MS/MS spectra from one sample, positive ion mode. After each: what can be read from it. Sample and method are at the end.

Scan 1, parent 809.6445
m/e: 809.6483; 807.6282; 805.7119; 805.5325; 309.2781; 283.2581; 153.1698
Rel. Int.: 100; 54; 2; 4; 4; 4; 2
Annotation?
No confident match or formula. Elutes at 9.7 min.

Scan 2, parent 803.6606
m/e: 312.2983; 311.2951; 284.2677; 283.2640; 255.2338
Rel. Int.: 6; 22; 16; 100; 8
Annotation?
No confident match or formula. Elutes at 9.4 min.

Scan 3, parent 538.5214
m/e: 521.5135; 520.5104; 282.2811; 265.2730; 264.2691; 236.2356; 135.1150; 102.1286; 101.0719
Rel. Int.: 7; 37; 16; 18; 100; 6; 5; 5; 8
ann: -; C34H66NO2+ (loss of H2O); -; -; C18H34N+; -; -; C6H16N+; -
What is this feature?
[M+H]+ of Cer 18:1;O2/16:0, C34H67NO3 (rule-based lipid annotation). Double-bond positions are not determined. Elutes at 9.5 min.

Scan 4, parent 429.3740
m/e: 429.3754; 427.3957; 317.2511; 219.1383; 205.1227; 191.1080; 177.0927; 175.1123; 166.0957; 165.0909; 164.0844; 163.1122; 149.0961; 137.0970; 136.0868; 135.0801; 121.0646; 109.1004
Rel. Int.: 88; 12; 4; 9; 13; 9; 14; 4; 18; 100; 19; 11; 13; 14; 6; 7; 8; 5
ann: C29H49O2+ (precursor); -; -; C14H19O2+; C13H17O2+; -; -; C12H15O+; -; C10H13O2+; -; C11H15O+; C10H13O+; C9H13O+; -; C9H11O+; C8H9O+; C8H13+
What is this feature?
Ion formula C29H49O2+; adduct and structure open. Confidence 0.99. Elutes at 9.2 min.

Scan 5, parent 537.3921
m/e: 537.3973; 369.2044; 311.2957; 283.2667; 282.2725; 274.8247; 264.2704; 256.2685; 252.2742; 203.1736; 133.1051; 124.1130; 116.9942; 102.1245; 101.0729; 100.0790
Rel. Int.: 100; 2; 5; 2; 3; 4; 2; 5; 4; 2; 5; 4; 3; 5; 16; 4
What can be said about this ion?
No confident match or formula. Elutes at 9.7 min.

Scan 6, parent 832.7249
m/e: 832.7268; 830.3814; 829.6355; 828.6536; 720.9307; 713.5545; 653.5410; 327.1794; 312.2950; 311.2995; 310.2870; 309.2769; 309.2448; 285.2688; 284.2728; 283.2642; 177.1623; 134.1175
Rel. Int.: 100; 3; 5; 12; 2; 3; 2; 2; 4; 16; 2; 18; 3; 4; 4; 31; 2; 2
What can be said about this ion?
No annotation. Elutes at 9.5 min.

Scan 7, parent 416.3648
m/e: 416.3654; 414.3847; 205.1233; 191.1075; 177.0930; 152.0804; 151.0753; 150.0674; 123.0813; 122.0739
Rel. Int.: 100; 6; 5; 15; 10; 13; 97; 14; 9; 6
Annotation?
Not annotated. Elutes at 9.0 min.

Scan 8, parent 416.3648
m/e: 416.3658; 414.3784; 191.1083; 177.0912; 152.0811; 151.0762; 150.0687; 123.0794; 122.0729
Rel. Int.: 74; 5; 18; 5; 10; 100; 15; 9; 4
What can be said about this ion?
Unassigned. Elutes at 9.0 min.

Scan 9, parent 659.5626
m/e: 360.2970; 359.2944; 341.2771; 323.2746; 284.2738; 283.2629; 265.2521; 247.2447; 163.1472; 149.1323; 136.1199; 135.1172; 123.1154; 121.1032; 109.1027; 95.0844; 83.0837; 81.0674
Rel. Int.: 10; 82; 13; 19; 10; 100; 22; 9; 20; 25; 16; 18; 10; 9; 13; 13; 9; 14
ann: -; C24H39O2+; -; C24H35+; -; C18H35O2+; C18H33O+; -; C12H19+; C11H17+; -; C10H15+; -; -; -; -; -; -
Best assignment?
Ion formula C42H75O5+; adduct and structure open. Confidence 0.98. Elutes at 9.3 min.

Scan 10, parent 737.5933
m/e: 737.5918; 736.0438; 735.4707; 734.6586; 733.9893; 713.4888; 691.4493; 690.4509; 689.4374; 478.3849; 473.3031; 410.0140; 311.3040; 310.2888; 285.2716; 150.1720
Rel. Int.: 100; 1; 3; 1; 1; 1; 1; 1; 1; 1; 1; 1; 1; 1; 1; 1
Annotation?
Unknown. Elutes at 9.6 min.

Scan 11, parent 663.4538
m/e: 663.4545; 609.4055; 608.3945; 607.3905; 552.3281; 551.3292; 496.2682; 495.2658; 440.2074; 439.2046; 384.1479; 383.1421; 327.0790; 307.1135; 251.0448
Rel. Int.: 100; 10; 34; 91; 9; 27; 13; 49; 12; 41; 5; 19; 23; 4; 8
ann: -; -; -; C38H56O4P+ (loss of C4H8); -; C34H48O4P+; -; C30H40O4P+; -; C26H32O4P+; -; C22H24O4P+; -; -; -
Which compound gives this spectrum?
Neutral formula C42H63O4P ([M+H]+); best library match Tris(2,4-di-tert-butylphenyl)phosphate, SMILES CC(C)(C)c1ccc(OP(=O)(Oc2ccc(C(C)(C)C)cc2C(C)(C)C)Oc2ccc(C(C)(C)C)cc2C(C)(C)C)c(C(C)(C)C)c1. Class: Organic acids and derivatives > Organic phosphoric acids and derivatives. Elutes at 9.7 min.

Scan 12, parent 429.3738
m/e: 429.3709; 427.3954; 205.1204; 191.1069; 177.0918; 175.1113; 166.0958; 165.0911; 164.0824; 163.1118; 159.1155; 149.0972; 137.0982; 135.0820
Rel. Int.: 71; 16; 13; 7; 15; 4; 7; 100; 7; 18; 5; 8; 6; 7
ann: C29H49O2+ (precursor); -; -; C12H15O2+; C11H13O2+; C12H15O+; -; C10H13O2+; -; C11H15O+; -; C10H13O+; -; -
Best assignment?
Ion formula C29H49O2+; adduct and structure open. Confidence 0.99. Elutes at 9.2 min.

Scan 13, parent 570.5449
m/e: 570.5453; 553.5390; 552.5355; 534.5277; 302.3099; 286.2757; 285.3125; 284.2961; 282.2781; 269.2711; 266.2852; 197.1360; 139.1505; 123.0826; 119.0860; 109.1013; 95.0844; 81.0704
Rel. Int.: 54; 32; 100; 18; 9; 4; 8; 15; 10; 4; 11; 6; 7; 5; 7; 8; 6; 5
ann: C35H72NO4+ (precursor); -; C35H70NO3+ (loss of H2O); -; -; C17H36NO2+; -; C18H38NO+; C18H36NO+; -; C18H36N+; -; -; -; C9H11+; C8H13+; -; C6H9+
Identity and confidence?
[M+H]+ of Cer 35:0;O3, C35H71NO4. Confidence 0.92. Elutes at 9.3 min.

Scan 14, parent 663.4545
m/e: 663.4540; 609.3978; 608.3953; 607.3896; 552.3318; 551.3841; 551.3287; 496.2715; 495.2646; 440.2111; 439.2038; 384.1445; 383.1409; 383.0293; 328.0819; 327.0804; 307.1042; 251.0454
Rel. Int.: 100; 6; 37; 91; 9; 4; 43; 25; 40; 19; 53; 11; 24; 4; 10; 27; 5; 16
ann: C42H64O4P+ (precursor); -; -; C38H56O4P+ (loss of C4H8); -; -; C34H48O4P+; C30H41O4P+•; C30H40O4P+; C26H33O4P+•; C26H32O4P+; -; C22H24O4P+; -; -; -; -; -
Best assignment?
Level 2: Tris(2,4-di-tert-butylphenyl)phosphate | C42H63O4P | [M+H]+ | CC(C)(C)c1ccc(OP(=O)(Oc2ccc(C(C)(C)C)cc2C(C)(C)C)Oc2ccc(C(C)(C)C)cc2C(C)(C)C)c(C(C)(C)C)c1. Belongs to Organic phosphoric acids and derivatives. Elutes at 9.7 min.

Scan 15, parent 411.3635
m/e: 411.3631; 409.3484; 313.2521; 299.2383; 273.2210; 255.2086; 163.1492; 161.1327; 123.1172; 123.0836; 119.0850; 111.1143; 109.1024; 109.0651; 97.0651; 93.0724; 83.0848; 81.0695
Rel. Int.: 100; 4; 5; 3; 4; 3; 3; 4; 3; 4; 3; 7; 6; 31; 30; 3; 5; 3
ann: C29H47O+ (precursor); -; C22H33O+ (loss of C7H14); C21H31O+; C19H29O+; -; C12H19+; C12H17+; C9H15+; -; C9H11+; -; -; C7H9O+; C6H9O+; -; C6H11+; C6H9+
Best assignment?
Likely formula C29H46O ([M+H]+, ion C29H47O+). Class: Steroids and steroid derivatives. Confidence 0.94. Elutes at 9.0 min.
Possible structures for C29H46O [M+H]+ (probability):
  Stigmasta-4,22-dien-3-one, CCC(C=CC(C)C1CCC2C3CCC4=CC(=O)CCC4(C)C3CCC12C)C(C)C 0.21
  C=C(CCC(C)C1CCC2C3CCC4=CC(=O)CCC4(C)C3CCC12C)C(C)CC 0.03
  other 0.76

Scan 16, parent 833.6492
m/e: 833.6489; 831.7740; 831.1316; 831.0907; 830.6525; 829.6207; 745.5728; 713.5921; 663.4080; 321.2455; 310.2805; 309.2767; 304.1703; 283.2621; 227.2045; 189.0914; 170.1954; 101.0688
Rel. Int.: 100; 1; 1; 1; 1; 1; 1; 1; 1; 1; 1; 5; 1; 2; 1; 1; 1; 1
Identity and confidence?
Unknown. Elutes at 9.7 min.

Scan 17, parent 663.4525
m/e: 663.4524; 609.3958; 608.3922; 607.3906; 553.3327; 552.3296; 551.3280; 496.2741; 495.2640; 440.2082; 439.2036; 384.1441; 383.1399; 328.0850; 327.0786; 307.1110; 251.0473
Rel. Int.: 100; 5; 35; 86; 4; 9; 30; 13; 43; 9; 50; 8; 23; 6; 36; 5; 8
ann: -; -; -; C38H56O4P+ (loss of C4H8); -; -; C34H48O4P+; C30H41O4P+•; C30H40O4P+; -; C26H32O4P+; -; C22H24O4P+; -; C18H16O4P+; -; -
Identity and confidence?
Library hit: Tris(2,4-di-tert-butylphenyl)phosphate; C42H63O4P; [M+H]+; CC(C)(C)c1ccc(OP(=O)(Oc2ccc(C(C)(C)C)cc2C(C)(C)C)Oc2ccc(C(C)(C)C)cc2C(C)(C)C)c(C(C)(C)C)c1. Belongs to Organic phosphoric acids and derivatives. Elutes at 9.8 min.

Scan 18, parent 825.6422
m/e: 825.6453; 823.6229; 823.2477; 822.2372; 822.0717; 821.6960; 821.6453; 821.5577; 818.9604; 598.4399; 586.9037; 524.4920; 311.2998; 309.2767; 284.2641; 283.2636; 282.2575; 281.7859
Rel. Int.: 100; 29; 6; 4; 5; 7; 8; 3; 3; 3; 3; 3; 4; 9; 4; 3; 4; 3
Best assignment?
Unassigned. Elutes at 9.6 min.

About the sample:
Source: Homo sapiens
Mass spectrometer: maXis
Sample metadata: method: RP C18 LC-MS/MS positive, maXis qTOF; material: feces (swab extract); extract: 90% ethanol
Dataset: AMG 500 antibiotics 09222016
MassIVE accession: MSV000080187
